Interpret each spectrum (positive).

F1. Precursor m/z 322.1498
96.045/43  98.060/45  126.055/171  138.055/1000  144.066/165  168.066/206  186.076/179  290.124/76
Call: Likely formula C13H23NO8 ([M+H]+, ion C13H24NO8+). Likely class: Organooxygen compounds. (p = 0.99). RT = 2.0 min.
Fragment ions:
  96.045: C5H6NO+
  98.060: C5H8NO+
  126.055: C6H8NO2+
  138.055: C7H8NO2+
  144.066: C6H10NO3+
  168.066: C8H10NO3+
  186.076: C8H12NO4+
  290.124: C12H20NO7+ (loss of CH4O)
Structure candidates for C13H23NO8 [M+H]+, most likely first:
  0.30 COC(=O)C(C)OC1C(O)C(CO)OC(OC)C1NC(C)=O
  0.03 CC(=O)NC1C(OCCCCC(=O)O)OC(CO)C(O)C1O
  0.67 not listed

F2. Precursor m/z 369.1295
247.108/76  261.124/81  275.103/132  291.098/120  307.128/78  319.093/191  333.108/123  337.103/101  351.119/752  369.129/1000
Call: Likely formula C16H20N2O8 ([M+H]+, ion C16H21N2O8+). (p = 0.84). RT = 2.0 min.
Fragment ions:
  247.108: C13H15N2O3+
  261.124: C14H17N2O3+
  275.103: C14H15N2O4+ (loss of C2H6O4)
  291.098: C14H15N2O5+ (loss of C2H6O3)
  307.128: C15H19N2O5+ (loss of CH2O3)
  319.093: C15H15N2O6+ (loss of CH6O2)
  333.108: C16H17N2O6+ (loss of 2 H2O)
  337.103: C15H17N2O7+ (loss of CH4O)
  351.119: C16H19N2O7+ (loss of H2O)
  369.129: precursor

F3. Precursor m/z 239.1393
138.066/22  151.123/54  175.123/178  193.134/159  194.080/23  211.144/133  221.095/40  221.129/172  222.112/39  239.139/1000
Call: The ion is C12H19N2O3+. (p = 0.99). RT = 1.9 min.
Fragment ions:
  151.123: C9H15N2+ (loss of C3H4O3)
  175.123: C11H15N2+ (loss of CH2O2 + H2O)
  193.134: C11H17N2O+ (loss of CH2O2)
  194.080: C10H12NO3+ (loss of C2H7N)
  211.144: C11H19N2O2+ (loss of CO)
  221.129: C12H17N2O2+ (loss of H2O)
  222.112: C12H16NO3+ (loss of NH3)
  239.139: precursor

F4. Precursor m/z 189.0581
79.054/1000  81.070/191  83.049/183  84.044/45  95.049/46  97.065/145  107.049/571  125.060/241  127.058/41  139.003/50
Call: The ion is C8H13O3S+. (p = 0.99). RT = 1.2 min.
Fragment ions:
  79.054: C6H7+
  81.070: C6H9+
  83.049: C5H7O+
  95.049: C6H7O+ (loss of C2H6O2S)
  97.065: C6H9O+ (loss of C2H4O2S)
  107.049: C7H7O+ (loss of CH6O2S)
  125.060: C7H9O2+ (loss of CH4OS)
  127.058: C7H11S+ (loss of CH2O3)

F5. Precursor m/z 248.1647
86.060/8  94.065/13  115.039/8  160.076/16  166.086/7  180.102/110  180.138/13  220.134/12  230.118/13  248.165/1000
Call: The ion is C15H22NO2+. (p = 0.99). RT = 1.7 min.
Fragment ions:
  86.060: C4H8NO+
  94.065: C6H8N+
  160.076: C10H10NO+ (loss of C5H12O)
  166.086: C9H12NO2+ (loss of C6H10)
  180.102: C10H14NO2+ (loss of C5H8)
  180.138: C11H18NO+ (loss of C4H4O)
  220.134: C13H18NO2+ (loss of C2H4)
  248.165: precursor

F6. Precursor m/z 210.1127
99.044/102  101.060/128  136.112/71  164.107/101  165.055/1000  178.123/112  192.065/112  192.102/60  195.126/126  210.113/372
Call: The ion is C11H16NO3+. (p = 1.00). RT = 1.9 min.
Fragment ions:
  99.044: C5H7O2+
  101.060: C5H9O2+
  136.112: C9H14N+ (loss of C2H2O3)
  164.107: C10H14NO+ (loss of CH2O2)
  165.055: C9H9O3+ (loss of C2H7N)
  192.102: C11H14NO2+ (loss of H2O)
  210.113: precursor

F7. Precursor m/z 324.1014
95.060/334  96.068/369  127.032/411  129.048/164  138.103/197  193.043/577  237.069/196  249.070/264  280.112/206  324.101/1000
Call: The ion is C14H18N3O4S+. (p = 0.93). RT = 1.0 min.
Fragment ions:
  95.060: C5H7N2+
  127.032: C5H7N2S+
  129.048: C5H9N2S+
  138.103: C7H12N3+
  193.043: C9H9N2OS+
  237.069: C11H13N2O2S+ (loss of C3H5NO2)
  249.070: C12H13N2O2S+ (loss of C2H5NO2)
  280.112: C13H18N3O2S+ (loss of CO2)
  324.101: precursor

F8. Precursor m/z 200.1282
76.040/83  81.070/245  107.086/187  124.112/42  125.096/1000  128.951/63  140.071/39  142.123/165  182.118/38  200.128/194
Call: The ion is C10H18NO3+. (p = 0.99). RT = 2.3 min.
Fragment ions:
  76.040: C2H6NO2+
  81.070: C6H9+
  107.086: C8H11+ (loss of C2H7NO3)
  124.112: C8H14N+ (loss of C2H4O3)
  125.096: C8H13O+ (loss of C2H5NO2)
  142.123: C8H16NO+ (loss of C2H2O2)
  200.128: precursor

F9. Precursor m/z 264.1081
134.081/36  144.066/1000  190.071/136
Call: Likely formula C10H17NO7 ([M+H]+, ion C10H18NO7+). (p = 0.78). RT = 1.1 min.
Fragment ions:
  144.066: C6H10NO3+
  190.071: C7H12NO5+ (loss of C3H6O2)
Structure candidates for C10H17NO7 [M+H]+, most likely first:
  0.10 CC(O)C(NC(CCCC(=O)O)C(=O)O)C(=O)O
  0.08 2-acetamido-5-(2,3-dihydroxypropoxy)-5-oxopentanoic acid, CC(=O)NC(CCC(=O)OCC(O)CO)C(=O)O
  0.82 not listed

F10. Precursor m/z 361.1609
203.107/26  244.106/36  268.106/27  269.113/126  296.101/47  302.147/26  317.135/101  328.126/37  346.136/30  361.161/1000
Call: Likely formula C15H24N2O8 ([M+H]+, ion C15H25N2O8+). Likely class: Carboxylic acids and derivatives. (p = 0.95). RT = 0.7 min.
Fragment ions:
  203.107: C13H15O2+
  244.106: C10H16N2O5+•
  268.106: C12H16N2O5+•
  269.113: C12H17N2O5+ (loss of C3H8O3)
  296.101: C13H16N2O6+•
  302.147: C13H22N2O6+•
  317.135: C13H21N2O7+ (loss of C2H4O)
  328.126: C14H20N2O7+•
  361.161: precursor
Structure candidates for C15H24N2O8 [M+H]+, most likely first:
  0.06 COC1=C(NC(C(=O)O)C(C)O)CC(O)(CO)CC1=NC=C(O)CO (in silico)
  0.04 COC1=C(NCC(C)=O)CC(O)(CO)C(O)C1=NC(C(=O)O)C(C)O
  0.90 not listed

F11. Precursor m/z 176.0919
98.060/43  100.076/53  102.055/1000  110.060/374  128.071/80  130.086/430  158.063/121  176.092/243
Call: The ion is C7H14NO4+. Likely class: Carboxylic acids and derivatives. (p = 1.00). RT = 2.2 min.
Fragment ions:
  98.060: C5H8NO+ (loss of C2H6O3)
  100.076: C5H10NO+ (loss of C2H4O3)
  102.055: C4H8NO2+ (loss of C3H6O2)
  110.060: C6H8NO+ (loss of CH6O3)
  128.071: C6H10NO2+ (loss of CH4O2)
  130.086: C6H12NO2+ (loss of CH2O2)
  176.092: precursor

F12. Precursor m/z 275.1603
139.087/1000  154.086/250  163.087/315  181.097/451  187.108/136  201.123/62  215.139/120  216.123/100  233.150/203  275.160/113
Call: The ion is C12H23N2O5+. (p = 0.95). RT = 1.8 min.
Fragment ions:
  139.087: C7H11N2O+
  154.086: C8H12NO2+
  163.087: C9H11N2O+
  181.097: C9H13N2O2+ (loss of C3H10O3)
  187.108: C8H15N2O3+ (loss of C4H8O2)
  201.123: C9H17N2O3+ (loss of C3H6O2)
  215.139: C10H19N2O3+ (loss of C2H4O2)
  216.123: C10H18NO4+ (loss of C2H5NO)
  233.150: C10H21N2O4+ (loss of C2H2O)
  275.160: precursor

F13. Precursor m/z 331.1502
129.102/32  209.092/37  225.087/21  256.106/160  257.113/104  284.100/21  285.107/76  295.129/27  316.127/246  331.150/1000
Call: Likely formula C14H22N2O7 ([M+H]+, ion C14H23N2O7+). Likely class: Carboxylic acids and derivatives. (p = 0.99). RT = 1.0 min.
Fragment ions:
  129.102: C6H13N2O+
  209.092: C10H13N2O3+
  225.087: C10H13N2O4+
  256.106: C11H16N2O5+•
  257.113: C11H17N2O5+ (loss of C3H6O2)
  285.107: C12H17N2O6+ (loss of C2H6O)
  295.129: C14H19N2O5+ (loss of 2 H2O)
  316.127: C13H20N2O7+•
  331.150: precursor

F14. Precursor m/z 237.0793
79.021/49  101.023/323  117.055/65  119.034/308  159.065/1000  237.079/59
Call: Best formula C9H16O5S as [M+H]+; not identified further. RT = 0.7 min.
Fragment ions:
  79.021: C2H7OS+
  101.023: C4H5O3+
  117.055: C5H9O3+
  119.034: C4H7O4+
  159.065: C7H11O4+ (loss of C2H6OS)
  237.079: precursor

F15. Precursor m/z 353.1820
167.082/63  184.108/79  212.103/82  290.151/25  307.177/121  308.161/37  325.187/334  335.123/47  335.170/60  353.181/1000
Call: The ion is C16H25N4O5+. (p = 1.00). RT = 2.3 min.
Fragment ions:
  167.082: C8H11N2O2+
  184.108: C8H14N3O2+
  212.103: C9H14N3O3+
  290.151: C15H20N3O3+ (loss of CH5NO2)
  307.177: C15H23N4O3+ (loss of CH2O2)
  308.161: C15H22N3O4+ (loss of CH3NO)
  325.187: C15H25N4O4+ (loss of CO)
  353.181: precursor

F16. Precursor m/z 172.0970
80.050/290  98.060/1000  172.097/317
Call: The ion is C8H14NO3+. Likely class: Carboxylic acids and derivatives. (p = 0.99). RT = 0.7 min.
Fragment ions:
  80.050: C5H6N+ (loss of C3H8O3)
  98.060: C5H8NO+ (loss of C3H6O2)
  172.097: precursor

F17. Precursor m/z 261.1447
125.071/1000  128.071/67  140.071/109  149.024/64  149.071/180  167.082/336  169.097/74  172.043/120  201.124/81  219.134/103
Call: Likely formula C11H20N2O5 ([M+H]+, ion C11H21N2O5+). (p = 0.90). RT = 1.2 min.
Fragment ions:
  125.071: C6H9N2O+
  128.071: C6H10NO2+
  140.071: C7H10NO2+
  149.071: C8H9N2O+
  167.082: C8H11N2O2+ (loss of C3H10O3)
  169.097: C8H13N2O2+ (loss of C3H8O3)
  201.124: C9H17N2O3+ (loss of C2H4O2)
  219.134: C9H19N2O4+ (loss of C2H2O)

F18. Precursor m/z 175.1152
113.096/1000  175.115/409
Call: The ion is C9H19OS+. (p = 0.94). RT = 2.1 min.
Fragment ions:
  113.096: C7H13O+ (loss of C2H6S)
  175.115: precursor

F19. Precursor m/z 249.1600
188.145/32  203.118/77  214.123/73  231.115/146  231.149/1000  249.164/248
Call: Likely formula C14H20N2O2 ([M+H]+, ion C14H21N2O2+). (p = 0.73). RT = 2.2 min.
Fragment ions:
  203.118: C12H15N2O+ (loss of C2H6O)
  214.123: C14H16NO+ (loss of H2O + NH3)
  231.149: C14H19N2O+ (loss of H2O)

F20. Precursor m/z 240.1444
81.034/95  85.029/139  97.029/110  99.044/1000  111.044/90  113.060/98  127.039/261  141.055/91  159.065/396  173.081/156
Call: Likely formula C9H18O6 ([M+NH4]+, ion C9H22NO6+). (p = 0.96). RT = 1.4 min.
Fragment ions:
  81.034: C5H5O+
  85.029: C4H5O2+
  97.029: C5H5O2+
  99.044: C5H7O2+
  111.044: C6H7O2+
  113.060: C6H9O2+
  127.039: C6H7O3+
  141.055: C7H9O3+ (loss of C2H13NO3)
  159.065: C7H11O4+ (loss of C2H11NO2)
  173.081: C8H13O4+ (loss of CH9NO2)

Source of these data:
Source given for the study: Ocean Environmental Samples
MS platform: Q Exactive
Study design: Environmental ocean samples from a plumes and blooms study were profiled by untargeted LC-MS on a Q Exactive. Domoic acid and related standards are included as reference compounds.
Sample: method: Q Exactive LC-MS
Data set: 220420 PlumesBlooms EnvMetabOrbi
Tags: Ocean
